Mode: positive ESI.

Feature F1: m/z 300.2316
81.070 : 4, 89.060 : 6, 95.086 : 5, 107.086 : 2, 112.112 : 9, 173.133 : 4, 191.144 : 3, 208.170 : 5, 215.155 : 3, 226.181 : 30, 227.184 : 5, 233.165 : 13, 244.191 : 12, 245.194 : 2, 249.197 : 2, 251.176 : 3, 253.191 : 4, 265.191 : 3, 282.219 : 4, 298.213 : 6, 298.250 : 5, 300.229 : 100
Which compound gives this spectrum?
Formula only (level 4): C15H29N3O3, [M+H]+. It comes off at 925 s.
Peaks: 81.070 = C6H9+ | 95.086 = C7H11+ | 107.086 = C8H11+ | 112.112 = C7H14N+ | 173.133 = C13H17+ | 191.144 = C13H19O+ | 208.170 = C13H22NO+ (loss of C2H8N2O2) | 215.155 = C14H19N2+ (loss of CH11NO3) | 226.181 = C13H24NO2+ (loss of C2H6N2O) | 233.165 = C14H21N2O+ (loss of CH9NO2) | 244.191 = C13H26NO3+ (loss of C2H4N2) | 251.176 = C14H23N2O2+ (loss of CH7NO) | 253.191 = C14H25N2O2+ (loss of CH5NO) | 265.191 = C15H25N2O2+ (loss of H2O + NH3) | 282.219 = C15H28N3O2+ (loss of H2O) | 300.229 = C15H30N3O3+ precursor

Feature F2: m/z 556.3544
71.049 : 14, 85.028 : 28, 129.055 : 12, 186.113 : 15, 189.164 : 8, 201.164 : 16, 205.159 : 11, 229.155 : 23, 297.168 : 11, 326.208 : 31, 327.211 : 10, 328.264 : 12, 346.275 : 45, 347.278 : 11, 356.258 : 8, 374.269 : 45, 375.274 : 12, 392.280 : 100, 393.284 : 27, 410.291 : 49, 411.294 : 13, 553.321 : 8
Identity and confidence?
C29H50NO9+; most likely C29H49NO9 as [M+H]+. No structure assigned. It comes off at 908 s.
Peaks: 71.049 = C4H7O+ | 85.028 = C4H5O2+ | 129.055 = C6H9O3+ | 186.113 = C9H16NO3+ | 189.164 = C14H21+ | 201.164 = C15H21+ | 205.159 = C14H21O+ | 297.168 = C16H25O5+ | 326.208 = C18H30O5+• | 328.264 = C22H34NO+ | 346.275 = C22H36NO2+ | 374.269 = C23H36NO3+ | 392.280 = C23H38NO4+ | 410.291 = C23H40NO5+

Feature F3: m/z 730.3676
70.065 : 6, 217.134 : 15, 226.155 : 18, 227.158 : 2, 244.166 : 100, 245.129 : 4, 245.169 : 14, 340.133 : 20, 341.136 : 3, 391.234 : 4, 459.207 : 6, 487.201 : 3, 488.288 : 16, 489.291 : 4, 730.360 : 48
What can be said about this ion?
C35H52N7O8S+; most likely C35H51N7O8S as [M+H]+. No structure assigned. It comes off at 901 s.
Possible structures for C35H51N7O8S [M+H]+ (probability): 23% CSCCC(NC(=O)C1CCC(=O)N1)C(=O)N1CCCC1C(=O)NC(Cc1ccccc1)C(=O)N1CCCC1C(=O)NC(CCCCN)C(=O)O (in silico) | 77% not listed
Peaks: 70.065 = C4H8N+ | 217.134 = C13H17N2O+ | 226.155 = C11H20N3O2+ | 244.166 = C11H22N3O3+ | 245.129 = C14H17N2O2+ | 730.360 = C35H52N7O8S+ precursor

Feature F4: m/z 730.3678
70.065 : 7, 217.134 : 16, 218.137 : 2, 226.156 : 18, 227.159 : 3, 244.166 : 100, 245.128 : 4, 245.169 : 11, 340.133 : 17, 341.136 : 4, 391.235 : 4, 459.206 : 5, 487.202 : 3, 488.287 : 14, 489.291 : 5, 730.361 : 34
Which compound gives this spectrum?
C35H52N7O8S+; most likely C35H51N7O8S as [M+H]+. No structure assigned. It comes off at 899 s.
Possible structures for C35H51N7O8S [M+H]+ (probability): 23% CSCCC(NC(=O)C1CCC(=O)N1)C(=O)N1CCCC1C(=O)NC(Cc1ccccc1)C(=O)N1CCCC1C(=O)NC(CCCCN)C(=O)O (in silico) | 77% not listed
Peaks: 70.065 = C4H8N+ | 217.134 = C13H17N2O+ | 226.156 = C11H20N3O2+ | 244.166 = C11H22N3O3+ | 245.128 = C14H17N2O2+ | 730.361 = C35H52N7O8S+ precursor

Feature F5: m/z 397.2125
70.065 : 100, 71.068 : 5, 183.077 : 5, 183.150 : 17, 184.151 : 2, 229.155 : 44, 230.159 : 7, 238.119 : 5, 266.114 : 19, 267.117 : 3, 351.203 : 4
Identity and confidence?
C18H29N4O6+; most likely C18H28N4O6 as [M+H]+. No structure assigned. It comes off at 825 s.
Possible structures for C18H28N4O6 [M+H]+ (probability): 11% CCC(C)C(NC(=O)C1CCCN1C(=O)CNC(=O)C1CCC(=O)N1)C(=O)O (in silico) | 3% CC(C)CC(NC(=O)C1CCCN1C(=O)CNC(=O)C1CCC(=O)N1)C(=O)O (in silico) | 86% not listed
Peaks: 70.065 = C4H8N+ | 183.077 = C8H11N2O3+ | 183.150 = C10H19N2O+ | 229.155 = C11H21N2O3+ | 238.119 = C11H16N3O3+ | 266.114 = C12H16N3O4+ | 351.203 = C17H27N4O4+ (loss of CH2O2)

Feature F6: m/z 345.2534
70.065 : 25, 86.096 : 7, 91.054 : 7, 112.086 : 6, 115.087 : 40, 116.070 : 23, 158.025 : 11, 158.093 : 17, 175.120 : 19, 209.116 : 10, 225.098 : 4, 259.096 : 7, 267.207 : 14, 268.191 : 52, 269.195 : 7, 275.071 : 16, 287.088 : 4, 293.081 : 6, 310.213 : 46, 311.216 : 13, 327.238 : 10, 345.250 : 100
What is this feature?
C16H33N4O4+; most likely C16H32N4O4 as [M+H]+. No structure assigned. It comes off at 883 s.
Peaks: 70.065 = C4H8N+ | 86.096 = C5H12N+ | 91.054 = C7H7+ | 112.086 = C5H10N3+ | 115.087 = C5H11N2O+ | 116.070 = C5H10NO2+ | 158.093 = C6H12N3O2+ | 175.120 = C6H15N4O2+ | 267.207 = C15H27N2O2+ (loss of CH6N2O2) | 268.191 = C15H26NO3+ (loss of CH7N3O) | 310.213 = C16H28N3O3+ (loss of H2O + NH3) | 327.238 = C16H31N4O3+ (loss of H2O) | 345.250 = C16H33N4O4+ precursor

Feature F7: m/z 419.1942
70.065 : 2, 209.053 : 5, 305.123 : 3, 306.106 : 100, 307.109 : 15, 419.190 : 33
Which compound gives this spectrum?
C18H28N4NaO6+; most likely C18H28N4O6 as [M+Na]+. No structure assigned. It comes off at 828 s.
Possible structures for C18H28N4O6 [M+Na]+ (probability): 10% CCC(C)C(NC(=O)C1CCCN1C(=O)CNC(=O)C1CCC(=O)N1)C(=O)O (in silico) | 4% CC(C)CC(NC(=O)C1CCCN1C(=O)CNC(=O)C1CCC(=O)N1)C(=O)O (in silico) | 86% not listed
Peaks: 306.106 = C12H17N3NaO5+ | 419.190 = C18H28N4NaO6+ precursor

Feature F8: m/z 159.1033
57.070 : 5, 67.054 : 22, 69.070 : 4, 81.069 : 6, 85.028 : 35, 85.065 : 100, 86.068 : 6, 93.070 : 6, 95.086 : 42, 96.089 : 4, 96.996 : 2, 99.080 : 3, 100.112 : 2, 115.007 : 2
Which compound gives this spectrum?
C8H15O3+; most likely C8H14O3 as [M+H]+. No structure assigned. It comes off at 909 s.
Peaks: 57.070 = C4H9+ | 67.054 = C5H7+ (loss of C3H8O3) | 69.070 = C5H9+ (loss of C3H6O3) | 81.069 = C6H9+ (loss of C2H6O3) | 85.028 = C4H5O2+ (loss of C4H10O) | 85.065 = C5H9O+ (loss of C3H6O2) | 93.070 = C7H9+ (loss of CH6O3) | 95.086 = C7H11+ (loss of CH2O2 + H2O)

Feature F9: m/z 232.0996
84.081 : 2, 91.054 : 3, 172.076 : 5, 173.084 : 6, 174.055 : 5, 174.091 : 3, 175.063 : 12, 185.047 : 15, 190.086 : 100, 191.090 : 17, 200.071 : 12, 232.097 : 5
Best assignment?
Composition C13H14NO3+; not identified further. It comes off at 927 s.
Peaks: 172.076 = C11H10NO+ (loss of C2H4O2) | 174.055 = C10H8NO2+ (loss of C3H6O) | 175.063 = C10H9NO2+• | 185.047 = C11H7NO2+• | 190.086 = C11H12NO2+ (loss of C2H2O) | 200.071 = C12H10NO2+ (loss of CH4O) | 232.097 = C13H14NO3+ precursor

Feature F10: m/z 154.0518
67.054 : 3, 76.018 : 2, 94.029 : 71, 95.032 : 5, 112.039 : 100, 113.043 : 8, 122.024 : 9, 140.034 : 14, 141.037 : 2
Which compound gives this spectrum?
C7H8NO3+; most likely C7H7NO3 as [M+H]+. No structure assigned. It comes off at 838 s.
Peaks: 94.029 = C5H4NO+ (loss of C2H4O2) | 112.039 = C5H6NO2+ (loss of C2H2O) | 122.024 = C6H4NO2+ (loss of CH4O) | 140.034 = C6H6NO3+ (loss of CH2)

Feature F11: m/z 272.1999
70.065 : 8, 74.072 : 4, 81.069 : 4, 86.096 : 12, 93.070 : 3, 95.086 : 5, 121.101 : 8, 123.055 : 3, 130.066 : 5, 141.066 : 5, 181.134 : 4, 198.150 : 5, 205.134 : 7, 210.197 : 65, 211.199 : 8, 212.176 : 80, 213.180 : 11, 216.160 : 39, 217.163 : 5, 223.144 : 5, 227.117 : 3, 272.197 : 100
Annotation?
C13H26N3O3+; most likely C13H25N3O3 as [M+H]+. No structure assigned. It comes off at 822 s.
Peaks: 70.065 = C4H8N+ | 81.069 = C6H9+ | 86.096 = C5H12N+ | 93.070 = C7H9+ | 95.086 = C7H11+ | 121.101 = C9H13+ | 123.055 = C6H7N2O+ | 130.066 = C9H8N+ | 141.066 = C6H9N2O2+ | 181.134 = C10H17N2O+ (loss of C3H9NO2) | 198.150 = C11H20NO2+ (loss of C2H6N2O) | 205.134 = C12H17N2O+ (loss of CH9NO2) | 210.197 = C12H24N3+ (loss of CH2O3) | 212.176 = C11H22N3O+ (loss of C2H4O2) | 216.160 = C11H22NO3+ (loss of C2H4N2) | 223.144 = C12H19N2O2+ (loss of CH7NO) | 272.197 = C13H26N3O3+ precursor

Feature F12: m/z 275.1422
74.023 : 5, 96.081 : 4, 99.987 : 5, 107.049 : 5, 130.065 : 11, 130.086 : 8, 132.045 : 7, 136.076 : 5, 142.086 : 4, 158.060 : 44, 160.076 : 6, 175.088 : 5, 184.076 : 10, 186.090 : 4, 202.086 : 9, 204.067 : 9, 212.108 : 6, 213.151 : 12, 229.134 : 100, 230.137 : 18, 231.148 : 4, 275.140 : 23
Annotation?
C15H19N2O3+; most likely C15H18N2O3 as [M+H]+. No structure assigned. Class: Carboxylic acids and derivatives. It comes off at 886 s.
Possible structures for C15H18N2O3 [M+H]+ (probability): 16% CC(C)C1NC(C(=O)O)CC12C(=O)Nc1ccccc12 (in silico) | 84% not listed
Peaks: 74.023 = C2H4NO2+ | 107.049 = C7H7O+ | 130.065 = C9H8N+ | 130.086 = C6H12NO2+ | 132.045 = C8H6NO+ | 136.076 = C8H10NO+ | 142.086 = C7H12NO2+ | 158.060 = C10H8NO+ | 160.076 = C10H10NO+ | 175.088 = C10H11N2O+ | 184.076 = C12H10NO+ (loss of C3H9NO2) | 202.086 = C12H12NO2+ (loss of C3H7NO) | 204.067 = C11H10NO3+ (loss of C4H9N) | 212.108 = C14H14NO+ (loss of CH5NO2) | 229.134 = C14H17N2O+ (loss of CH2O2) | 231.148 = C14H19N2O+ (loss of CO2) | 275.140 = C15H19N2O3+ precursor

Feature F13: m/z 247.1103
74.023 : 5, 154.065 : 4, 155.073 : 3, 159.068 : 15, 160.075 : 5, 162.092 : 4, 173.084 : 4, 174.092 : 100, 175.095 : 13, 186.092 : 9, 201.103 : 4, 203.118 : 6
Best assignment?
C13H15N2O3+; most likely C13H14N2O3 as [M+H]+. No structure assigned. It comes off at 865 s.
Possible structures for C13H14N2O3 [M+H]+ (probability): 30% COc1ccc2[nH]c3c(c2c1)CC(C(=O)O)NC3 | 3% COc1cccc2c3c([nH]c12)CNC(C(=O)O)C3 | 67% not listed
Peaks: 74.023 = C2H4NO2+ | 154.065 = C11H8N+ (loss of C2H7NO3) | 159.068 = C10H9NO+• | 160.075 = C10H10NO+ (loss of C3H5NO2) | 174.092 = C11H12NO+ (loss of C2H3NO2) | 186.092 = C12H12NO+ (loss of CH3NO2) | 203.118 = C12H15N2O+ (loss of CO2)

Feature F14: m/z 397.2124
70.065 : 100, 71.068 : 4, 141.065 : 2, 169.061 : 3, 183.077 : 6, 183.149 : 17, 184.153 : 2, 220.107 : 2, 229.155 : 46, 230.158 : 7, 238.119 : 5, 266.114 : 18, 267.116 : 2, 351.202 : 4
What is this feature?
C18H29N4O6+; most likely C18H28N4O6 as [M+H]+. No structure assigned. It comes off at 824 s.
Possible structures for C18H28N4O6 [M+H]+ (probability): 11% CCC(C)C(NC(=O)C1CCCN1C(=O)CNC(=O)C1CCC(=O)N1)C(=O)O (in silico) | 3% CC(C)CC(NC(=O)C1CCCN1C(=O)CNC(=O)C1CCC(=O)N1)C(=O)O (in silico) | 86% not listed
Peaks: 70.065 = C4H8N+ | 183.077 = C8H11N2O3+ | 183.149 = C10H19N2O+ | 229.155 = C11H21N2O3+ | 238.119 = C11H16N3O3+ | 266.114 = C12H16N3O4+

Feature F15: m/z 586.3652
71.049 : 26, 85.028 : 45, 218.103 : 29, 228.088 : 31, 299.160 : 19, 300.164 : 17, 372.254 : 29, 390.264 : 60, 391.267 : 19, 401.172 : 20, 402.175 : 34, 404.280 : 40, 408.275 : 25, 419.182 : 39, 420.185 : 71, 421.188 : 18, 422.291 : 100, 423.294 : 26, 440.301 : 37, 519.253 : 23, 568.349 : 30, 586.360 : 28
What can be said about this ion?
C30H52NO10+; most likely C30H51NO10 as [M+H]+. No structure assigned. It comes off at 919 s.
Peaks: 71.049 = C4H7O+ | 85.028 = C4H5O2+ | 218.103 = C9H16NO5+ | 228.088 = C10H14NO5+ | 300.164 = C11H26NO8+ | 390.264 = C23H36NO4+ | 402.175 = C18H28NO9+ | 404.280 = C24H38NO4+ | 408.275 = C23H38NO5+ | 419.182 = C18H29NO10+• | 420.185 = C18H30NO10+ | 422.291 = C24H40NO5+ | 440.301 = C24H42NO6+ | 568.349 = C30H50NO9+ (loss of H2O) | 586.360 = C30H52NO10+ precursor

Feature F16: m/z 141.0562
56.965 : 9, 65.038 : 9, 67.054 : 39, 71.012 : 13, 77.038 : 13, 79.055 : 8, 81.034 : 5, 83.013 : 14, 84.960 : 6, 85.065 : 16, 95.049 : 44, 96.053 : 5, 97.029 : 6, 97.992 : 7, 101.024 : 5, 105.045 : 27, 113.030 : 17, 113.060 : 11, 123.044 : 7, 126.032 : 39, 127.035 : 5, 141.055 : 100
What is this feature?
C7H9O3+; most likely C7H8O3 as [M+H]+. No structure assigned. It comes off at 876 s.
Peaks: 65.038 = C5H5+ (loss of C2H4O3) | 67.054 = C5H7+ (loss of C2H2O3) | 71.012 = C3H3O2+ (loss of C4H6O) | 77.038 = C6H5+ (loss of CH2O2 + H2O) | 79.055 = C6H7+ (loss of CH2O3) | 81.034 = C5H5O+ (loss of C2H4O2) | 83.013 = C4H3O2+ (loss of C3H6O) | 85.065 = C5H9O+ (loss of C2O2) | 95.049 = C6H7O+ (loss of CH2O2) | 97.029 = C5H5O2+ (loss of C2H4O) | 101.024 = C4H5O3+ (loss of C3H4) | 113.060 = C6H9O2+ (loss of CO) | 123.044 = C7H7O2+ (loss of H2O) | 126.032 = C6H6O3+• | 141.055 = C7H9O3+ precursor

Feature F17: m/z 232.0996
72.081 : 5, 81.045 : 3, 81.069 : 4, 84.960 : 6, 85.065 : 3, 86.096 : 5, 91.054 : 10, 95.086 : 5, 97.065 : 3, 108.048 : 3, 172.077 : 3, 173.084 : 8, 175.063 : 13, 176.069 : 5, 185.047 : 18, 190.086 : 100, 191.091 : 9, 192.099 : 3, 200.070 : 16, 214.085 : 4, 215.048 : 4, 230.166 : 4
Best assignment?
Composition C13H14NO3+; not identified further. It comes off at 924 s.
Peaks: 91.054 = C7H7+ | 95.086 = C7H11+ | 175.063 = C10H9NO2+• | 185.047 = C11H7NO2+• | 190.086 = C11H12NO2+ (loss of C2H2O) | 200.070 = C12H10NO2+ (loss of CH4O)

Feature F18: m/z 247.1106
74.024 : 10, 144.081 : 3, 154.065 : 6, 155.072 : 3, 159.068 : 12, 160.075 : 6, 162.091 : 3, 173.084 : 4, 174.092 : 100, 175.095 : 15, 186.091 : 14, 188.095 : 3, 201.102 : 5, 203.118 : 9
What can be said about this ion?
C13H15N2O3+; most likely C13H14N2O3 as [M+H]+. No structure assigned. It comes off at 863 s.
Possible structures for C13H14N2O3 [M+H]+ (probability): 30% COc1ccc2[nH]c3c(c2c1)CC(C(=O)O)NC3 | 3% COc1cccc2c3c([nH]c12)CNC(C(=O)O)C3 | 67% not listed
Peaks: 74.024 = C2H4NO2+ | 154.065 = C11H8N+ (loss of C2H7NO3) | 159.068 = C10H9NO+• | 160.075 = C10H10NO+ (loss of C3H5NO2) | 174.092 = C11H12NO+ (loss of C2H3NO2) | 186.091 = C12H12NO+ (loss of CH3NO2) | 201.102 = C12H13N2O+ (loss of CH2O2) | 203.118 = C12H15N2O+ (loss of CO2)

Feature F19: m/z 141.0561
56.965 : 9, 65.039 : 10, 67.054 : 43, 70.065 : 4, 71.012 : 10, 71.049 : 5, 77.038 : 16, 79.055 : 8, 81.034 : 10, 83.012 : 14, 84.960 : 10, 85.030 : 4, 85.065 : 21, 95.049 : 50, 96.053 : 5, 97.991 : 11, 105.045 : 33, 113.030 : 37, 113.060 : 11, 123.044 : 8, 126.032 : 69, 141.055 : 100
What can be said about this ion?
C7H9O3+; most likely C7H8O3 as [M+H]+. No structure assigned. It comes off at 874 s.
Peaks: 65.039 = C5H5+ (loss of C2H4O3) | 67.054 = C5H7+ (loss of C2H2O3) | 71.012 = C3H3O2+ (loss of C4H6O) | 71.049 = C4H7O+ (loss of C3H2O2) | 77.038 = C6H5+ (loss of CH2O2 + H2O) | 79.055 = C6H7+ (loss of CH2O3) | 81.034 = C5H5O+ (loss of C2H4O2) | 83.012 = C4H3O2+ (loss of C3H6O) | 85.065 = C5H9O+ (loss of C2O2) | 95.049 = C6H7O+ (loss of CH2O2) | 113.060 = C6H9O2+ (loss of CO) | 123.044 = C7H7O2+ (loss of H2O) | 126.032 = C6H6O3+• | 141.055 = C7H9O3+ precursor

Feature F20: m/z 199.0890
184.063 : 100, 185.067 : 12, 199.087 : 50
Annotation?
C12H11N2O+; most likely C12H10N2O as [M+H]+. No structure assigned. It comes off at 929 s.
Possible structures for C12H10N2O [M+H]+ (probability): 6% Harmol, Cc1[nH]ccc2c1[nH]c1cc(=O)ccc12 | 4% 5-methoxy-9H-pyrido[3,4-b]indole, COc1cccc2[nH]c3cnccc3c12 | 3% 9-methoxy-5H-pyrido[4,3-b]indole, COc1cccc2[nH]c3ccncc3c12 | 87% not listed
Peaks: 184.063 = C11H8N2O+• | 199.087 = C12H11N2O+ precursor

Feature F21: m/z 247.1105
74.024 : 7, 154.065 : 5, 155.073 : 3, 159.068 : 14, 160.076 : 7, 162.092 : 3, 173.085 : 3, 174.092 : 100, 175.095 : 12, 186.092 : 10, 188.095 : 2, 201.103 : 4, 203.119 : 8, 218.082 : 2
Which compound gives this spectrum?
C13H15N2O3+; most likely C13H14N2O3 as [M+H]+. No structure assigned. It comes off at 864 s.
Possible structures for C13H14N2O3 [M+H]+ (probability): 30% COc1ccc2[nH]c3c(c2c1)CC(C(=O)O)NC3 | 3% COc1cccc2c3c([nH]c12)CNC(C(=O)O)C3 | 67% not listed
Peaks: 74.024 = C2H4NO2+ | 154.065 = C11H8N+ (loss of C2H7NO3) | 159.068 = C10H9NO+• | 160.076 = C10H10NO+ (loss of C3H5NO2) | 174.092 = C11H12NO+ (loss of C2H3NO2) | 186.092 = C12H12NO+ (loss of CH3NO2) | 201.103 = C12H13N2O+ (loss of CH2O2) | 203.119 = C12H15N2O+ (loss of CO2)

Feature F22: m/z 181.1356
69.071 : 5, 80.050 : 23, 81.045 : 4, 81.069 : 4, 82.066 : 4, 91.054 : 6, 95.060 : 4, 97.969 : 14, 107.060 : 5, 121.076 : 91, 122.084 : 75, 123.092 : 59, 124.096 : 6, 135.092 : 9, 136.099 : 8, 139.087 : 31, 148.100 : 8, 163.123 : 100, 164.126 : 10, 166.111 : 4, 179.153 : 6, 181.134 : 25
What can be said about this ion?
C10H17N2O+; most likely C10H16N2O as [M+H]+. No structure assigned. It comes off at 884 s.
Peaks: 69.071 = C5H9+ | 80.050 = C5H6N+ | 81.045 = C4H5N2+ | 81.069 = C6H9+ | 91.054 = C7H7+ (loss of C3H10N2O) | 95.060 = C5H7N2+ (loss of C5H10O) | 107.060 = C6H7N2+ (loss of C4H10O) | 121.076 = C7H9N2+ (loss of C3H8O) | 122.084 = C7H10N2+• | 123.092 = C7H11N2+ (loss of C3H6O) | 135.092 = C8H11N2+ (loss of C2H6O) | 139.087 = C7H11N2O+ (loss of C3H6) | 163.123 = C10H15N2+ (loss of H2O) | 181.134 = C10H17N2O+ precursor

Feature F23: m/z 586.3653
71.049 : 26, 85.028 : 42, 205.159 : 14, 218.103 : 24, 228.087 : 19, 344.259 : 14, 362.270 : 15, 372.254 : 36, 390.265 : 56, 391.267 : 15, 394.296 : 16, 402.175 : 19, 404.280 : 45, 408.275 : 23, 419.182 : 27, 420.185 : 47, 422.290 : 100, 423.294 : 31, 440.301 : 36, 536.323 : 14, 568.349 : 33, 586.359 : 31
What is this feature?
C30H52NO10+; most likely C30H51NO10 as [M+H]+. No structure assigned. It comes off at 922 s.
Peaks: 71.049 = C4H7O+ | 85.028 = C4H5O2+ | 205.159 = C14H21O+ | 218.103 = C9H16NO5+ | 228.087 = C10H14NO5+ | 344.259 = C22H34NO2+ | 362.270 = C22H36NO3+ | 390.265 = C23H36NO4+ | 394.296 = C23H40NO4+ | 402.175 = C18H28NO9+ | 404.280 = C24H38NO4+ | 408.275 = C23H38NO5+ | 419.182 = C18H29NO10+• | 420.185 = C18H30NO10+ | 422.290 = C24H40NO5+ | 440.301 = C24H42NO6+ | 536.323 = C29H46NO8+ (loss of CH6O2) | 568.349 = C30H50NO9+ (loss of H2O) | 586.359 = C30H52NO10+ precursor

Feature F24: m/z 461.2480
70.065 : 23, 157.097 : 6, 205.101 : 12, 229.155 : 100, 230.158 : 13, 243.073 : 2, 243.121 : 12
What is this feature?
Composition C20H37N4O6S+; not identified further. Class: Carboxylic acids and derivatives. It comes off at 872 s.
Peaks: 70.065 = C4H8N+ | 157.097 = C7H13N2O2+ | 229.155 = C11H21N2O3+ | 243.121 = C16H19S+

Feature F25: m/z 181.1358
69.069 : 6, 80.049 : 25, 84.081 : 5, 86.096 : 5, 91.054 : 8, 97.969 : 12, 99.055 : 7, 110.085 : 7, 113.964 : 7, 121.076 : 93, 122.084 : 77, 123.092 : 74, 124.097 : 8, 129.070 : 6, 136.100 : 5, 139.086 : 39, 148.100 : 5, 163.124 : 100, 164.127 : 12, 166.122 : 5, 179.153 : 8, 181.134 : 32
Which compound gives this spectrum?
C10H17N2O+; most likely C10H16N2O as [M+H]+. No structure assigned. It comes off at 886 s.
Peaks: 69.069 = C5H9+ | 80.049 = C5H6N+ | 84.081 = C5H10N+ (loss of C5H7NO) | 86.096 = C5H12N+ (loss of C5H5NO) | 91.054 = C7H7+ (loss of C3H10N2O) | 99.055 = C4H7N2O+ (loss of C6H10) | 121.076 = C7H9N2+ (loss of C3H8O) | 122.084 = C7H10N2+• | 123.092 = C7H11N2+ (loss of C3H6O) | 139.086 = C7H11N2O+ (loss of C3H6) | 163.124 = C10H15N2+ (loss of H2O) | 181.134 = C10H17N2O+ precursor

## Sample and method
Source: Nocardia
Instrument: maXis
Preparation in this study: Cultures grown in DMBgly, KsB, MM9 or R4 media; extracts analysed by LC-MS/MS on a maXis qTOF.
Medium: MM9
Strain: IFM0406
Dataset: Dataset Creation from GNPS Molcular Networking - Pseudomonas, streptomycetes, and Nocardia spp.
